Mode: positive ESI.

{"spectrum_id": 1, "pepmass": 267.1951, "z": "1+", "msms": [[249.1848, 10, "C16H25O2+ (H2O lost)"], [231.1743, 17, "C16H23O+ (2 H2O lost)"], [213.1640, 4], [203.1794, 100, "C15H23+ (CH2O2 + H2O lost)"], [187.1481, 5, "C14H19+ (C2H8O3 lost)"], [179.1065, 9, "C11H15O2+ (C5H12O lost)"], [175.1483, 4], [165.0910, 11, "C10H13O2+"], [161.1327, 13, "C12H17+"], [161.0957, 6], [151.1115, 6, "C10H15O+"], [147.1168, 30, "C11H15+"], [147.0805, 4], [143.0702, 3], [137.0960, 7, "C9H13O+"], [135.1166, 7, "C10H15+"], [133.1011, 81, "C10H13+"], [133.0649, 15, "C9H9O+"], [131.0855, 5, "C10H11+"], [123.1165, 5, "C9H15+"], [121.1012, 13, "C9H13+"], [119.0855, 42, "C9H11+"], [117.0700, 6, "C9H9+"], [109.1012, 12, "C8H13+"], [107.0854, 9, "C8H11+"], [105.0699, 14, "C8H9+"], [97.0648, 5, "C6H9O+"], [95.0856, 12, "C7H11+"], [95.0490, 5, "C6H7O+"], [93.0699, 11, "C7H9+"], [91.0542, 25, "C7H7+"], [83.0857, 4], [81.0700, 15, "C6H9+"], [79.0544, 16, "C6H7+"]]}
Interpretation: Composition C16H27O3+; not identified further. It comes off at 295 s.

{"spectrum_id": 2, "pepmass": 326.2321, "z": "1+", "msms": [[308.2214, 79, "C18H30NO3+ (H2O lost)"], [290.2109, 22, "C18H28NO2+ (2 H2O lost)"], [262.2162, 15, "C17H28NO+ (CH2O2 + H2O lost)"], [238.1431, 6, "C13H20NO3+ (C5H12O lost)"], [210.1488, 34, "C12H20NO2+"], [203.1276, 33, "C10H19O4+"], [192.1381, 10, "C12H18NO+"], [185.1171, 6, "C10H17O3+"], [184.1331, 8, "C10H18NO2+"], [174.1276, 3], [167.1066, 4], [166.1226, 11, "C10H16NO+"], [149.0960, 12, "C10H13O+"], [147.1167, 5, "C11H15+"], [142.1226, 22, "C8H16NO+"], [139.1116, 100, "C9H15O+"], [138.1277, 5, "C9H16N+"], [131.0854, 9, "C10H11+"], [121.1011, 99, "C9H13+"], [119.0854, 6, "C9H11+"], [111.1167, 15, "C8H15+"], [107.0855, 11, "C8H11+"], [105.0698, 4], [101.0595, 3], [99.0804, 4], [97.1011, 32, "C7H13+"], [97.0648, 22, "C6H9O+"], [96.0444, 4], [95.0855, 23, "C7H11+"], [93.0699, 41, "C7H9+"], [91.0542, 3], [83.0492, 11, "C5H7O+"], [82.0652, 3], [81.0700, 47, "C6H9+"], [79.0544, 17, "C6H7+"]]}
Interpretation: Ion C18H32NO4+, likely [M+H]+ of C18H31NO4; structure open. It comes off at 278 s.
Ranked candidates for C18H31NO4 [M+H]+: CCCCCC(=O)C=CNC(=O)CCCCCCCCC(=O)O (in silico) (0.12) | something else (0.88)

{"spectrum_id": 3, "pepmass": 241.1795, "z": "1+", "msms": [[241.1794, 100, "precursor"], [223.1695, 11, "C14H23O2+ (H2O lost)"], [205.1590, 6, "C14H21O+ (2 H2O lost)"], [200.2370, 12], [199.1694, 7, "C12H23O2+ (C2H2O lost)"], [195.1742, 3, "C13H23O+ (CH2O2 lost)"], [187.1481, 9, "C14H19+ (3 H2O lost)"], [181.1586, 58, "C12H21O+ (C2H4O2 lost)"], [177.1640, 13, "C13H21+ (CH2O2 + H2O lost)"], [163.1482, 4, "C12H19+ (C2H6O3 lost)"], [159.1167, 3, "C12H15+ (C2H10O3 lost)"], [147.1169, 6, "C11H15+ (C3H10O3 lost)"], [145.1009, 4, "C11H13+ (C3H12O3 lost)"], [141.1273, 60, "C9H17O+"], [135.1167, 8, "C10H15+"], [133.1007, 3], [131.0852, 3, "C10H11+"], [123.1169, 15, "C9H15+"], [121.1012, 19, "C9H13+"], [119.0853, 2], [111.0441, 6, "C6H7O2+"], [109.1011, 6, "C8H13+"], [107.0856, 8, "C8H11+"], [97.1009, 4, "C7H13+"], [97.0646, 4, "C6H9O+"], [95.0855, 14, "C7H11+"], [93.0700, 10, "C7H9+"], [91.0542, 2], [83.0856, 6, "C6H11+"], [83.0490, 3, "C5H7O+"], [81.0700, 37, "C6H9+"], [79.0543, 7, "C6H7+"]]}
Interpretation: Ion C14H25O3+, likely [M+H]+ of C14H24O3; structure open. It comes off at 252 s.
Ranked candidates for C14H24O3 [M+H]+: CCCCCCCCC(=O)CC1CCC(=O)O1 (in silico) (0.19) | something else (0.81)

{"spectrum_id": 4, "pepmass": 332.2789, "z": "1+", "msms": [[297.2417, 17, "C18H33O3+ (H2O + NH3 lost)"], [279.2313, 100, "C18H31O2+ (2 H2O + NH3 lost)"], [261.2209, 26, "C18H29O+ (H9NO3 lost)"], [243.2105, 8, "C18H27+ (H11NO4 lost)"], [161.1324, 4, "C12H17+"], [149.1324, 3], [147.1167, 4, "C11H15+"], [137.1323, 3], [135.1166, 5, "C10H15+"], [133.1010, 3], [123.1166, 7, "C9H15+"], [121.1010, 9, "C9H13+"], [109.1011, 11, "C8H13+"], [107.0854, 4], [95.0854, 15, "C7H11+"], [93.0698, 4, "C7H9+"], [81.0699, 12, "C6H9+"]]}
Interpretation: Ion C18H38NO4+, likely [M+NH4]+ of C18H34O4; structure open. It comes off at 253 s.

{"spectrum_id": 5, "pepmass": 480.3080, "z": "1+", "msms": [[339.2896, 100, "C21H39O3+"], [308.2945, 33, "C20H38NO+"], [280.1811, 3], [240.0996, 3], [184.0735, 7, "C5H15NO4P+"], [155.0106, 6, "C3H8O5P+"], [135.1164, 3], [124.9999, 8, "C2H6O4P+"], [119.0856, 6, "C9H11+"], [109.1012, 8, "C8H13+"], [107.0858, 3], [104.1069, 23, "C5H14NO+"], [97.1013, 4], [95.0857, 7, "C7H11+"], [86.0967, 11, "C5H12N+"], [83.0856, 3], [81.0702, 7, "C6H9+"]]}
Interpretation: Composition C23H47NO7P+; not identified further. It comes off at 309 s.

{"spectrum_id": 6, "pepmass": 431.3113, "z": "1+", "msms": [[413.3027, 5], [326.2686, 3], [252.1310, 16], [251.1278, 13], [145.0609, 9, "C5H9N2O3+"], [134.0681, 51], [133.0648, 100, "C9H9O+"], [106.0499, 4, "C3H8NO3+"]]}
Interpretation: Ion C22H43N2O6+, likely [M+H]+ of C22H42N2O6; structure open. Likely class: Carboxylic acids and derivatives. It comes off at 307 s.
Ranked candidates for C22H42N2O6 [M+H]+: N-3-hydroxy-13-methyl-hexadecanoyl glycyl-serine, CC(C)CCCCCCCCCCCC(O)CC(=O)NCC(=O)NC(CO)C(=O)O (0.18) | CCCCCCCCCCCCCCC(O)CC(=O)NCC(=O)NC(CO)C(=O)O (in silico) (0.06) | something else (0.76)

{"spectrum_id": 7, "pepmass": 346.2947, "z": "1+", "msms": [[311.2201, 8], [297.2421, 31, "C18H33O3+ (CH7NO lost)"], [293.2110, 11], [283.2260, 10, "C17H31O3+ (C2H9NO lost)"], [279.2315, 100, "C18H31O2+ (CH9NO2 lost)"], [275.1996, 4], [265.2162, 18, "C17H29O2+ (C2H11NO2 lost)"], [261.2209, 16, "C18H29O+ (CH11NO3 lost)"], [247.2050, 3], [243.2107, 5, "C18H27+"], [227.2008, 6, "C14H27O2+"], [181.1225, 6, "C11H17O2+"], [155.1070, 4, "C9H15O2+"], [149.1323, 3], [147.1168, 3], [137.0961, 4, "C9H13O+"], [135.1168, 5, "C10H15+"], [123.1168, 7, "C9H15+"], [121.1011, 7, "C9H13+"], [119.0855, 8, "C9H11+"], [113.0963, 6, "C7H13O+"], [109.1012, 10, "C8H13+"], [107.0856, 4], [95.0855, 13, "C7H11+"], [93.0698, 4], [91.0542, 4], [85.1014, 3], [81.0700, 10, "C6H9+"]]}
Interpretation: Ion C19H40NO4+, likely [M+NH4]+ of C19H36O4; structure open. It comes off at 254 s.

{"spectrum_id": 8, "pepmass": 251.2365, "z": "1+", "msms": [[251.2368, 8, "precursor"], [233.2262, 5, "C17H29+ (H2O lost)"], [149.1326, 3], [141.1274, 12, "C9H17O+"], [135.1169, 7, "C10H15+"], [133.0648, 100], [123.1167, 6, "C9H15+"], [121.1012, 8, "C9H13+"], [111.1168, 4, "C8H15+"], [109.1012, 5, "C8H13+"], [107.0855, 5, "C8H11+"], [97.1012, 7, "C7H13+"], [95.0855, 31, "C7H11+"], [93.0699, 6, "C7H9+"], [83.0856, 4, "C6H11+"], [81.0701, 14, "C6H9+"], [79.0544, 3]]}
Interpretation: Precursor ion composition C17H31O+; no structure assigned. It comes off at 303 s.

{"spectrum_id": 9, "pepmass": 358.2950, "z": "1+", "msms": [[340.2851, 48, "C20H38NO3+ (H2O lost)"], [322.2746, 23, "C20H36NO2+ (2 H2O lost)"], [305.2462, 12, "C20H33O2+ (2 H2O + NH3 lost)"], [305.2116, 7], [295.2787, 21], [295.2265, 98, "C18H31O3+ (C2H9NO lost)"], [280.2635, 15, "C18H34NO+ (C2H6O3 lost)"], [277.2160, 41, "C18H29O2+ (C2H11NO2 lost)"], [259.2062, 15, "C18H27O+ (C2H13NO3 lost)"], [249.2211, 34, "C17H29O+"], [231.2096, 6], [173.1164, 7, "C9H17O3+"], [151.1118, 7, "C10H15O+"], [149.1329, 7, "C11H17+"], [147.1156, 7], [139.1115, 5, "C9H15O+"], [137.0962, 6, "C9H13O+"], [135.1169, 31, "C10H15+"], [133.1011, 11, "C10H13+"], [130.0863, 11, "C6H12NO2+"], [123.1167, 7, "C9H15+"], [121.1011, 20, "C9H13+"], [113.0961, 13, "C7H13O+"], [112.0757, 7, "C6H10NO+"], [109.1013, 50, "C8H13+"], [107.0854, 25, "C8H11+"], [105.0698, 7, "C8H9+"], [99.0805, 5, "C6H11O+"], [95.0856, 27, "C7H11+"], [93.0699, 12, "C7H9+"], [91.0541, 5, "C7H7+"], [85.0843, 33], [84.0809, 100, "C5H10N+"], [83.0856, 11, "C6H11+"], [81.0700, 25, "C6H9+"], [79.0544, 12, "C6H7+"]]}
Interpretation: Composition C20H40NO4+; not identified further. It comes off at 261 s.

{"spectrum_id": 10, "pepmass": 315.2525, "z": "1+", "msms": [[297.2415, 5, "C18H33O3+ (H2O lost)"], [279.2312, 100, "C18H31O2+ (2 H2O lost)"], [261.2208, 39, "C18H29O+ (3 H2O lost)"], [243.2104, 12, "C18H27+ (H8O4 lost)"], [187.1479, 4], [173.1322, 5, "C13H17+"], [161.1323, 9, "C12H17+"], [159.1166, 4, "C12H15+"], [151.1116, 4, "C10H15O+"], [149.1323, 7, "C11H17+"], [147.1166, 10, "C11H15+"], [145.1010, 5, "C11H13+"], [139.1115, 7, "C9H15O+"], [137.1322, 6, "C10H17+"], [135.1166, 13, "C10H15+"], [133.1010, 8, "C10H13+"], [131.0853, 5, "C10H11+"], [123.1166, 16, "C9H15+"], [121.1010, 23, "C9H13+"], [119.0854, 6, "C9H11+"], [111.1166, 3], [109.1010, 27, "C8H13+"], [107.0854, 11, "C8H11+"], [105.0697, 5, "C8H9+"], [97.1010, 6, "C7H13+"], [97.0647, 4, "C6H9O+"], [95.0854, 41, "C7H11+"], [93.0698, 14, "C7H9+"], [91.0541, 3], [83.0855, 6, "C6H11+"], [81.0699, 36, "C6H9+"], [79.0543, 7, "C6H7+"]]}
Interpretation: Ion C18H35O4+, likely [M+H]+ of C18H34O4; structure open. It comes off at 252 s.
Ranked candidates for C18H34O4 [M+H]+: 18-hydroxy-(9,10)-epoxy-octadecanoate, O=C(O)CCCCCCCC1OC1CCCCCCCCO (0.10) | something else (0.90)

{"spectrum_id": 11, "pepmass": 201.1484, "z": "1+", "msms": [[201.1482, 97, "precursor"], [183.1376, 9, "C11H19O2+ (H2O lost)"], [177.9798, 7], [165.1265, 11, "C11H17O+ (2 H2O lost)"], [159.9693, 6], [159.1169, 10], [155.1428, 16, "C10H19O+ (CH2O2 lost)"], [149.9849, 6], [147.1168, 63, "C11H15+ (3 H2O lost)"], [145.1013, 3], [137.1325, 100, "C10H17+ (CH2O2 + H2O lost)"], [131.9740, 6], [121.1009, 16, "C9H13+ (C2H8O3 lost)"], [119.0854, 13, "C9H11+ (C2H10O3 lost)"], [107.0855, 35, "C8H11+ (C3H10O3 lost)"], [105.0700, 24, "C8H9+ (C3H12O3 lost)"], [97.1012, 25, "C7H13+"], [95.0855, 96, "C7H11+"], [91.0542, 10, "C7H7+"], [85.0648, 8, "C5H9O+"], [83.0856, 41, "C6H11+"], [81.0700, 92, "C6H9+"], [79.0544, 11, "C6H7+"]]}
Interpretation: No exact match. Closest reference: Brassylic acid, O=C(O)CCCCCCCCCCCC(=O)O ([M+H-H2O]+ 227.1642), shifted by -26.0157 (-C2H2). That gives C11H21O3+. The formula is firmer than the structure. It comes off at 286 s.

{"spectrum_id": 12, "pepmass": 358.2948, "z": "1+", "msms": [[340.2849, 44, "C20H38NO3+ (H2O lost)"], [322.2739, 18, "C20H36NO2+ (2 H2O lost)"], [310.2735, 57, "C19H36NO2+ (CH4O2 lost)"], [295.2263, 100, "C18H31O3+ (C2H9NO lost)"], [294.2786, 4, "C19H36NO+ (CH2O2 + H2O lost)"], [277.2159, 24, "C18H29O2+ (C2H11NO2 lost)"], [276.2681, 7, "C19H34N+ (CH6O4 lost)"], [264.2680, 6, "C18H34N+ (C2H6O4 lost)"], [151.1119, 4], [135.1168, 4, "C10H15+"], [130.0500, 5, "C5H8NO3+"], [121.1011, 6, "C9H13+"], [114.0548, 10, "C5H8NO2+"], [109.1011, 6, "C8H13+"], [107.0854, 3], [99.0803, 3], [97.1012, 3], [95.0854, 9, "C7H11+"], [94.0649, 4, "C6H8N+"], [93.0698, 4, "C7H9+"], [88.0395, 5, "C3H6NO2+"], [81.0699, 7, "C6H9+"], [79.0543, 3]]}
Interpretation: Composition C20H40NO4+; not identified further. It comes off at 288 s.

{"spectrum_id": 13, "pepmass": 261.2208, "z": "1+", "msms": [[261.2209, 100, "precursor"], [243.2104, 15, "C18H27+ (H2O lost)"], [215.1799, 1, "C16H23+ (C2H6O lost)"], [203.1795, 1, "C15H23+ (C3H6O lost)"], [201.1628, 1, "C15H21+ (C3H8O lost)"], [189.1640, 1, "C14H21+ (C4H8O lost)"], [187.1483, 4, "C14H19+ (C4H10O lost)"], [175.1483, 2, "C13H19+ (C5H10O lost)"], [173.1324, 4, "C13H17+ (C5H12O lost)"], [165.1275, 1, "C11H17O+ (C7H12 lost)"], [163.1480, 3, "C12H19+ (C6H10O lost)"], [161.1325, 8, "C12H17+"], [159.1167, 7, "C12H15+"], [149.1326, 8, "C11H17+"], [147.1169, 9, "C11H15+"], [145.1013, 9, "C11H13+"], [135.1167, 14, "C10H15+"], [133.1011, 7, "C10H13+"], [131.0854, 6, "C10H11+"], [123.1168, 3, "C9H15+"], [123.0803, 1, "C8H11O+"], [121.1011, 18, "C9H13+"], [119.0855, 7, "C9H11+"], [117.0697, 2, "C9H9+"], [109.1011, 11, "C8H13+"], [109.0650, 2, "C7H9O+"], [107.0856, 13, "C8H11+"], [105.0699, 7, "C8H9+"], [97.1013, 1, "C7H13+"], [95.0855, 16, "C7H11+"], [95.0491, 2, "C6H7O+"], [93.0699, 11, "C7H9+"], [91.0542, 4, "C7H7+"], [83.0855, 3, "C6H11+"], [81.0700, 12, "C6H9+"], [79.0544, 5, "C6H7+"]]}
Interpretation: Composition C18H29O+; not identified further. Possibly an in-source product of scan 7. It comes off at 255 s.

{"spectrum_id": 14, "pepmass": 243.1951, "z": "1+", "msms": [[189.1636, 5, "C14H21+ (3 H2O lost)"], [183.1743, 42, "C12H23O+ (C2H4O2 lost)"], [165.1638, 39, "C12H21+ (C2H6O3 lost)"], [133.1012, 3], [123.1167, 13, "C9H15+"], [109.1012, 78, "C8H13+"], [97.1012, 10, "C7H13+"], [95.0855, 100, "C7H11+"], [83.0856, 30, "C6H11+"], [81.0700, 26, "C6H9+"]]}
Interpretation: Composition C14H27O3+; not identified further. It comes off at 304 s.
Ranked candidates for C14H26O3 [M+H]+: [(Z)-12-hydroxydodec-9-enyl] acetate, CC(=O)OCCCCCCCCC=CCCO (0.15) | something else (0.85)

{"spectrum_id": 15, "pepmass": 474.2845, "z": "1+", "msms": [[457.2576, 3], [281.1376, 3], [177.1274, 10, "C12H17O+"], [175.1116, 4], [161.1325, 100, "C12H17+"], [159.1169, 13, "C12H15+"], [147.0654, 4], [135.0804, 43, "C9H11O+"], [133.1011, 25, "C10H13+"], [129.0546, 5, "C6H9O3+"], [121.1011, 4], [119.0856, 34, "C9H11+"], [111.0439, 4], [107.0856, 12, "C8H11+"]]}
Interpretation: Ion formula probably C27H40NO6+. It comes off at 305 s.

{"spectrum_id": 16, "pepmass": 295.2260, "z": "1+", "msms": [[295.2263, 75, "precursor"], [277.2159, 100, "C18H29O2+ (H2O lost)"], [259.2054, 18], [249.2211, 15], [231.2110, 7], [183.1379, 21, "C11H19O2+"], [179.1430, 6, "C12H19O+"], [167.1066, 22, "C10H15O2+"], [165.1274, 7], [165.0908, 7, "C10H13O2+"], [161.1325, 8, "C12H17+"], [155.1066, 66, "C9H15O2+"], [151.1118, 13, "C10H15O+"], [149.1323, 6, "C11H17+"], [147.1168, 9, "C11H15+"], [141.1273, 21, "C9H17O+"], [137.0960, 42, "C9H13O+"], [135.1168, 12, "C10H15+"], [133.1011, 12, "C10H13+"], [123.1167, 11, "C9H15+"], [121.1011, 17, "C9H13+"], [119.0855, 21, "C9H11+"], [115.0389, 13], [113.0960, 35, "C7H13O+"], [109.1012, 12, "C8H13+"], [107.0855, 12, "C8H11+"], [105.0701, 7, "C8H9+"], [97.1013, 8, "C7H13+"], [95.0855, 26, "C7H11+"], [93.0699, 18, "C7H9+"], [91.0543, 7, "C7H7+"], [87.0441, 22, "C4H7O2+"], [85.1013, 30, "C6H13+"], [83.0857, 9, "C6H11+"], [81.0700, 29, "C6H9+"], [79.0544, 10, "C6H7+"]]}
Interpretation: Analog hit: FA 18:2 | [M+H-H2O]+ | delta +31.9898 | +O2. That gives C18H31O3+. The formula is firmer than the structure. It comes off at 298 s.

{"spectrum_id": 17, "pepmass": 183.1742, "z": "1+", "msms": [[159.9693, 7], [141.9586, 5], [131.9742, 11], [123.1168, 5, "C9H15+ (C3H8O lost)"], [113.9637, 20], [109.1012, 39, "C8H13+ (C4H10O lost)"], [97.1012, 7, "C7H13+ (C5H10O lost)"], [95.0855, 100, "C7H11+ (C5H12O lost)"], [90.9476, 4], [83.0856, 20, "C6H11+"], [81.0700, 30, "C6H9+"]]}
Interpretation: Composition C12H23O+; not identified further. Co-elutes with scan 14, which gives this ion as a fragment: possibly formed in the source. It comes off at 306 s.

{"spectrum_id": 18, "pepmass": 332.2789, "z": "1+", "msms": [[297.2417, 14, "C18H33O3+ (H2O + NH3 lost)"], [279.2314, 100, "C18H31O2+ (2 H2O + NH3 lost)"], [261.2209, 15, "C18H29O+ (H9NO3 lost)"], [251.2367, 3], [243.2106, 5, "C18H27+ (H11NO4 lost)"], [203.1276, 44, "C10H19O4+"], [201.1483, 53, "C11H21O3+"], [185.1171, 7], [183.1377, 4], [167.1066, 3], [149.1324, 5, "C11H17+"], [149.0960, 7, "C10H13O+"], [147.1167, 10, "C11H15+"], [139.1116, 50, "C9H15O+"], [137.1324, 11, "C10H17+"], [135.1167, 6, "C10H15+"], [133.1011, 4, "C10H13+"], [131.0854, 5, "C10H11+"], [123.1167, 10, "C9H15+"], [121.1011, 41, "C9H13+"], [113.0960, 4, "C7H13O+"], [111.1167, 7, "C8H15+"], [109.1011, 12, "C8H13+"], [107.0855, 10, "C8H11+"], [105.0698, 3], [99.0804, 3], [97.1011, 11, "C7H13+"], [97.0648, 8, "C6H9O+"], [95.0855, 28, "C7H11+"], [93.0699, 15, "C7H9+"], [85.0648, 3], [83.0856, 5, "C6H11+"], [83.0492, 4], [81.0700, 36, "C6H9+"], [79.0544, 7, "C6H7+"]]}
Interpretation: Ion C18H38NO4+, likely [M+NH4]+ of C18H34O4; structure open. It comes off at 284 s.
Ranked candidates for C18H34O4 [M+NH4]+: CCCCCCC(O)CC(=O)CCCCCCCCC(=O)O (in silico) (0.05) | 8-hydroxy-8-(3-octyloxiran-2-yl)octanoic acid, CCCCCCCCC1OC1C(O)CCCCCCC(=O)O (0.03) | something else (0.92)

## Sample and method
Source: Homo sapiens
Instrument: Q Exactive
Extract: methanol-water (1:1)
Material: tooth powder
Clinical group: no disease reported
Method: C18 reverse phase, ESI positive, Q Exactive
Dataset: phase2 1000 teeth
Tags: Teeth, Stains
